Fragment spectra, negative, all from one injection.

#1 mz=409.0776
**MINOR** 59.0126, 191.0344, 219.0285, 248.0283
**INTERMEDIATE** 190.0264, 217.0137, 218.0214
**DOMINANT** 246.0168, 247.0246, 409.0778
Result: Likely formula C18H18O11 ([M-H]-, ion C18H17O11-). Collision energy 27.5.
Possible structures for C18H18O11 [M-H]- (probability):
0.35 Cc1cc2oc3cc(O)c(O)c(OC4OC(CO)C(O)C(O)C4O)c3c2c(=O)o1
0.65 something else

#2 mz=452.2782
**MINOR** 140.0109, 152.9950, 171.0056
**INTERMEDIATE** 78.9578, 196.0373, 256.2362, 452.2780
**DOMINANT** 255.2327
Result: [M-H]- of LPE 16:0, C21H44NO7P (rule-based lipid annotation). Branching and the place of the chain on the backbone are not determined. Collision energy 27.5.

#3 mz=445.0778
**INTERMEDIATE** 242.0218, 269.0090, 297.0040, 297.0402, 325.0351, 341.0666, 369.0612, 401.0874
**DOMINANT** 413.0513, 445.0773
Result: Likely formula C21H18O11 ([M-H]-, ion C21H17O11-). Collision energy 27.5.

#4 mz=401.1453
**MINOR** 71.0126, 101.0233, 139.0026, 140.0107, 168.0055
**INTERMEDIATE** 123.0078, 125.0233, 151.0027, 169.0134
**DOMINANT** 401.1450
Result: Formula C20H23FN4O2S ([M-H]-), rings plus double bonds: 11. No structure assigned. Collision energy 27.5.

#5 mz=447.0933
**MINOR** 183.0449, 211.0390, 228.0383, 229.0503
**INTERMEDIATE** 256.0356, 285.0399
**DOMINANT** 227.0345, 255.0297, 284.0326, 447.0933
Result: C21H20O11, seen as [M-H]-. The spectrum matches Kaempferol-3-O-glucoside, O=c1c(OC2OC(CO)C(O)C(O)C2O)c(-c2ccc(O)cc2)oc2cc(O)cc(O)c12 (MSI level 2). Isomers are not excluded. Collision energy 27.5.

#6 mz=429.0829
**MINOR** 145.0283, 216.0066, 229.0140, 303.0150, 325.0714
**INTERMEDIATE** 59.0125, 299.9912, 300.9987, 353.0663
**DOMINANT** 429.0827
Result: Likely formula C21H18O10 ([M-H]-, ion C21H17O10-). Collision energy 27.5.

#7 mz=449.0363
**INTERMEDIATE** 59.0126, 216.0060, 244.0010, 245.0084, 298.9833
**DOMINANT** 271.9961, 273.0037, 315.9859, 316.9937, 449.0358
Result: Likely formula C19H14O13 ([M-H]-, ion C19H13O13-). Collision energy 27.5.

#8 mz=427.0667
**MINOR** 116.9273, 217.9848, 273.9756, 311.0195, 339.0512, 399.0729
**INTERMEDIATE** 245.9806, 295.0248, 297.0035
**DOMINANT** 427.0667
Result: Composition C21H15O10-; not identified further. Collision energy 27.5.

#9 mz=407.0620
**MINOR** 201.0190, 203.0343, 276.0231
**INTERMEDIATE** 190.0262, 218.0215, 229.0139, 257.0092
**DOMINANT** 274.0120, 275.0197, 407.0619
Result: Likely formula C18H16O11 ([M-H]-, ion C18H15O11-). Collision energy 27.5.

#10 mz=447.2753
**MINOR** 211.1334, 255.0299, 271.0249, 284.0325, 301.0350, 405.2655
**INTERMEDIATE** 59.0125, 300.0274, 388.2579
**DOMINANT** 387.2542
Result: Composition C26H39O6-; not identified further. Collision energy 27.5.

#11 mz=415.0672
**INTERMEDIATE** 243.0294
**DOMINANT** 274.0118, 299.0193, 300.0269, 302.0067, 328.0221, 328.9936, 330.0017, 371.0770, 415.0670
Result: Composition C20H15O10-; not identified further. Collision energy 27.5.

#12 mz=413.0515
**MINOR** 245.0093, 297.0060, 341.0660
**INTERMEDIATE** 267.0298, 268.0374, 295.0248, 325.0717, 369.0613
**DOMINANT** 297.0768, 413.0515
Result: Likely formula C20H14O10 ([M-H]-, ion C20H13O10-). Collision energy 27.5.

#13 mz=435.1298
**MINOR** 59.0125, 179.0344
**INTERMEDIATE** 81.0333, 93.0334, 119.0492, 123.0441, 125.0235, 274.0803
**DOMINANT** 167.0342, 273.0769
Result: Phloridzin, C21H24O10, [M-H]-, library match (level 2). SMILES O=C(CCc1ccc(O)cc1)c1c(O)cc(O)cc1OC1OC(CO)C(O)C(O)C1O Stereochemistry is not determined. Collision energy 27.5.

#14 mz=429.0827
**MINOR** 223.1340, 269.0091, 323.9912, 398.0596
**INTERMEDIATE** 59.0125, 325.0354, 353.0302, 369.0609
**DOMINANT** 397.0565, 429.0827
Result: Composition C21H17O10-; not identified further. Collision energy 27.5.

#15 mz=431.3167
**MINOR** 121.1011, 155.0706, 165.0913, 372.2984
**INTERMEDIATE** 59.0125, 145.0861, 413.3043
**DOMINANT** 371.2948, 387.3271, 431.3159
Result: Composition C27H43O4-; not identified further. Collision energy 27.5.

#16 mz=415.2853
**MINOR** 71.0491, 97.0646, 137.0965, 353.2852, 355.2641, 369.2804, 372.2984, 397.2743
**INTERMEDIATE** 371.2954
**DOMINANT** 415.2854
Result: Composition C26H39O4-; not identified further. Collision energy 27.5.

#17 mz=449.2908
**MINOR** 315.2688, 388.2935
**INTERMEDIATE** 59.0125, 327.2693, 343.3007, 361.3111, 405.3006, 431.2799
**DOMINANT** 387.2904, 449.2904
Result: Likely formula C26H42O6 ([M-H]-, ion C26H41O6-). Collision energy 27.5.

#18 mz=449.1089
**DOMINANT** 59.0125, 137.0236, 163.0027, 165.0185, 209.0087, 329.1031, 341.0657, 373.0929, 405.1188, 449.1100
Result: Composition C21H21O11-; not identified further. Collision energy 27.5.

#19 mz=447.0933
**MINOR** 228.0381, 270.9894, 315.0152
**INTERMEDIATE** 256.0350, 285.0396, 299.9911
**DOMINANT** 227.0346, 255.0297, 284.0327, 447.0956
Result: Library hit: Kaempferol-3-O-glucoside; C21H20O11; [M-H]-; O=c1c(OC2OC(CO)C(O)C(O)C2O)c(-c2ccc(O)cc2)oc2cc(O)cc(O)c12. Isomers are not excluded. Collision energy 27.5.

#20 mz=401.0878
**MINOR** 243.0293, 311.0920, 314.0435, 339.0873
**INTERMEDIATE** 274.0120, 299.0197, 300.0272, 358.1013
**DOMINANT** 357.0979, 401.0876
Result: Composition C20H17O9-; not identified further. Collision energy 27.5.

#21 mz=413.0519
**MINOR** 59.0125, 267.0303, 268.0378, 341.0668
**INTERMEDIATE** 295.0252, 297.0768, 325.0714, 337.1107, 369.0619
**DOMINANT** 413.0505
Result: Likely formula C20H14O10 ([M-H]-, ion C20H13O10-). Collision energy 27.5.

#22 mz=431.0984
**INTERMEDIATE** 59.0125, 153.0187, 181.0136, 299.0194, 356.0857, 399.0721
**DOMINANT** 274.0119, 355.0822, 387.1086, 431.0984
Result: Likely formula C21H20O10 ([M-H]-, ion C21H19O10-). Collision energy 27.5.

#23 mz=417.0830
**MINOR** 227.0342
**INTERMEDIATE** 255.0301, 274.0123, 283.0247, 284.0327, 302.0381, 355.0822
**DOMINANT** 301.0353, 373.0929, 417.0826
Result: Likely formula C20H18O10 ([M-H]-, ion C20H17O10-). Collision energy 27.5.

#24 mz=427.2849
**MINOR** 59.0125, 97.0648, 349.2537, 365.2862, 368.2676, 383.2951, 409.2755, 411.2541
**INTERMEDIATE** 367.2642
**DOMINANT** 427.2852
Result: Composition C27H39O4-; not identified further. Collision energy 27.5.

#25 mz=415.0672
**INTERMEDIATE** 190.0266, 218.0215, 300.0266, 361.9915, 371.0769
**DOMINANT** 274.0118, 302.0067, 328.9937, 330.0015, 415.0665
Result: Composition C20H15O10-; not identified further. Collision energy 27.5.

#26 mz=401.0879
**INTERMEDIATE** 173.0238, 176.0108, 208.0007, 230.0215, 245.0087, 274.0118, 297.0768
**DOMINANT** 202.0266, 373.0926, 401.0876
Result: Composition C20H17O9-; not identified further. Collision energy 27.5.

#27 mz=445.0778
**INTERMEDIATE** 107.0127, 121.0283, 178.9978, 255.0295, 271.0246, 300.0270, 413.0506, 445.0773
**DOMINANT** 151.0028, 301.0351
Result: Likely formula C21H18O11 ([M-H]-, ion C21H17O11-). Class: Flavonoids. Collision energy 27.5.

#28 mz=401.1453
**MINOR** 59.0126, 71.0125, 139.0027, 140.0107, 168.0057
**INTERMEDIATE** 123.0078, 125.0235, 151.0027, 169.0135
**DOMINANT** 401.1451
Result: Level 4: C20H23FN4O2S | [M-H]-. Collision energy 27.5.

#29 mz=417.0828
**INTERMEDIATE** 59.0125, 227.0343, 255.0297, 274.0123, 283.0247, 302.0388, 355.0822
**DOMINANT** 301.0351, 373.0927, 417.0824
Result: Likely formula C20H18O10 ([M-H]-, ion C20H17O10-). Collision energy 27.5.

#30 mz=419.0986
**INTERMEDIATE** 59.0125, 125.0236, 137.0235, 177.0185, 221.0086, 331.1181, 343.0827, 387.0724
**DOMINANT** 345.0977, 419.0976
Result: Composition C20H19O10-; not identified further. Collision energy 27.5.

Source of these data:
Species named by the depositors: Triadica sebifera
Instrument: Q Exactive
Data set: Reference metabolome of Triadica sebifera, several tissues, redundant spectra removed
